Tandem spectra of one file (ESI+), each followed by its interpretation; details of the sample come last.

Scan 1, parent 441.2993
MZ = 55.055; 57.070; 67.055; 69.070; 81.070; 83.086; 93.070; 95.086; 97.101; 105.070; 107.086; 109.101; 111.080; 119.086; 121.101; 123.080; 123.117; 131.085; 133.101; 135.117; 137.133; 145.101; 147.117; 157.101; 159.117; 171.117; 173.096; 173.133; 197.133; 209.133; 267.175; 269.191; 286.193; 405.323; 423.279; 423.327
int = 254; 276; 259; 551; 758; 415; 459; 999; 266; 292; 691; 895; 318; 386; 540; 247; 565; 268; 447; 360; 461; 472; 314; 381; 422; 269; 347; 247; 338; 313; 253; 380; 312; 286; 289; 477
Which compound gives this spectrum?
Composition C28H41O4+; not identified further. Estimated probability 0.98. Observed at 4.1 min.

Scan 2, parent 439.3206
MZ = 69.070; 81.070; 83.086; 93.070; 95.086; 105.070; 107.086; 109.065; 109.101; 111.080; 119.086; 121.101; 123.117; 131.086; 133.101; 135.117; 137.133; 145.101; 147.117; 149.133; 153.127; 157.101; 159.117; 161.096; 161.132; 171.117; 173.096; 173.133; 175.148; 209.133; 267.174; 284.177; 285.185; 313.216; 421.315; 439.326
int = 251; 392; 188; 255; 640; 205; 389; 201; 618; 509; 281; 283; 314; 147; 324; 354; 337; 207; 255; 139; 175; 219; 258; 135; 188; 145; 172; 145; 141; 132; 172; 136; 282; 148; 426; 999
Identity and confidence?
Fragment formulas: 111.080 C7H11O+, 109.101 C8H13+, 95.086 C7H11+. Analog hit: a known compound | CC(=CCCC(C)C1CCC2(C)C3=CCC4C(C)(C)C(=O)CCC4(C)C3CCC12C)C(=O)O | [M+H]+ | delta -16.0313 | -CH4. Formula C29H42O3, [M+H]+. Treat the relationship as a lead only. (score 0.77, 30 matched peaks). Observed at 4.1 min.

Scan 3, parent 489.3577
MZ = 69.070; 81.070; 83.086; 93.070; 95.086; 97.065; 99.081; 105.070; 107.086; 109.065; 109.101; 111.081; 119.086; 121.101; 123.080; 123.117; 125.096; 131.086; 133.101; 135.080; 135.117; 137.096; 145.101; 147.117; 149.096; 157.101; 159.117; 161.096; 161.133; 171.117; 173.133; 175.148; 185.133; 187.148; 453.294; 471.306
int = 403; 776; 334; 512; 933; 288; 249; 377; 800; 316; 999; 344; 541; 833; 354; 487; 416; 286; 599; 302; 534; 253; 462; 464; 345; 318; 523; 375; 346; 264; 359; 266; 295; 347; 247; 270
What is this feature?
Fragments: 109.101 C8H13+, 95.086 C7H11+. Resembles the [M+H]+ spectrum of a known compound (CC(C(O)C=CC(C)(C)O)C1CCC2(C)C3C(=O)C=C4C(CCC(O)C4(C)C)C3(C)CCC12C, m/z 473.3625); the precursor differs by +O. That gives C30H48O5 ([M+H]+). Most simply an extra oxygen (hydroxylated or oxidized form), position undetermined. The formula is firmer than the structure. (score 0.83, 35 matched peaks). Observed at 4.1 min.

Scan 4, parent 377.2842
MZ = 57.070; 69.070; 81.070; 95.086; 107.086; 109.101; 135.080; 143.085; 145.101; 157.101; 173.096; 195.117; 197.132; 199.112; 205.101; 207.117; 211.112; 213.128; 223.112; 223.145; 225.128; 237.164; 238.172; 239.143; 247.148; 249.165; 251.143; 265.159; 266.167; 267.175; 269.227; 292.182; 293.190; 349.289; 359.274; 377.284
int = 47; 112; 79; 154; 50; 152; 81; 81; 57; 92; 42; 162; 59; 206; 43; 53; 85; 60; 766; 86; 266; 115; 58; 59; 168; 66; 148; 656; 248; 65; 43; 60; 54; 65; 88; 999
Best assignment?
Composition C27H37O+; not identified further. Likely class: Steroids and steroid derivatives. Estimated probability 0.92. Observed at 4.1 min.

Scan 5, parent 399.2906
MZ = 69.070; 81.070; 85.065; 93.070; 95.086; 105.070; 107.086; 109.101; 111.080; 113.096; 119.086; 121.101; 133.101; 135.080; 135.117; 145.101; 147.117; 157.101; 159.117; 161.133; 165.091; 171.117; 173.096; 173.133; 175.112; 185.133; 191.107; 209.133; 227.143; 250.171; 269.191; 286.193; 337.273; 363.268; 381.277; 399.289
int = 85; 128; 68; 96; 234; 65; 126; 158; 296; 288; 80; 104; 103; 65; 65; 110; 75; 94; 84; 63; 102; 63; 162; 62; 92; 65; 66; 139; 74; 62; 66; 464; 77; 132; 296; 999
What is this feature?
Composition C26H39O3+; not identified further. Estimated probability 0.99. Observed at 4.1 min.

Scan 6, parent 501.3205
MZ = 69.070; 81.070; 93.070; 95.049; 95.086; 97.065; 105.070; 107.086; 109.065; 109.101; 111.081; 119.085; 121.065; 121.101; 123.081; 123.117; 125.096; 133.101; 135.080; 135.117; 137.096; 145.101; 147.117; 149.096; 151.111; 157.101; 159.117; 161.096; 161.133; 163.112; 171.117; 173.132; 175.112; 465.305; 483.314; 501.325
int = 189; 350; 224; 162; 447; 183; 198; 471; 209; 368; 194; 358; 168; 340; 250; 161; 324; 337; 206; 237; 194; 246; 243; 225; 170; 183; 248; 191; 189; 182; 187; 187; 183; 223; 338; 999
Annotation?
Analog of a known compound (CC1(C(=O)O)CCC2(C)CCC3(C)C(=C2C1)CC(=O)C1C2(C)CCC(=O)C(C)(C)C2CCC13C); mass difference +31.9898, +O2. Ion C30H45O6+, neutral C30H44O6. The link is tentative. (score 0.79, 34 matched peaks). Observed at 4.2 min.

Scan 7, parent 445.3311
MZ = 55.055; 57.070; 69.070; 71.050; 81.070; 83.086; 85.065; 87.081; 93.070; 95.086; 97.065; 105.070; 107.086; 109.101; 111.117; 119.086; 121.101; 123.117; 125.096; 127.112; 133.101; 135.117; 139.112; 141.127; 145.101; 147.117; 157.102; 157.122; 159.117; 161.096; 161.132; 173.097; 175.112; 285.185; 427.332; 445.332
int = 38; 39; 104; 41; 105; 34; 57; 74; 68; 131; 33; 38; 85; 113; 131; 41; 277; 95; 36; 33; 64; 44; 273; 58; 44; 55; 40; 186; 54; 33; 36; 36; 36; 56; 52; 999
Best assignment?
Composition C28H45O4+; not identified further. Likely class: Steroids and steroid derivatives. Estimated probability 0.94. Observed at 4.2 min.

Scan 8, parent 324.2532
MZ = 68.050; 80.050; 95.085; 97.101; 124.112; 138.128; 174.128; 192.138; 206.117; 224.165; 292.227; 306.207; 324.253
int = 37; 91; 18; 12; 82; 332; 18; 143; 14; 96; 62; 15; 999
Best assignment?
Composition C19H34NO3+; not identified further. Estimated probability 0.97. Observed at 4.2 min.

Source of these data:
Source given for the study: environmental samples
Instrument: Q Exactive
Study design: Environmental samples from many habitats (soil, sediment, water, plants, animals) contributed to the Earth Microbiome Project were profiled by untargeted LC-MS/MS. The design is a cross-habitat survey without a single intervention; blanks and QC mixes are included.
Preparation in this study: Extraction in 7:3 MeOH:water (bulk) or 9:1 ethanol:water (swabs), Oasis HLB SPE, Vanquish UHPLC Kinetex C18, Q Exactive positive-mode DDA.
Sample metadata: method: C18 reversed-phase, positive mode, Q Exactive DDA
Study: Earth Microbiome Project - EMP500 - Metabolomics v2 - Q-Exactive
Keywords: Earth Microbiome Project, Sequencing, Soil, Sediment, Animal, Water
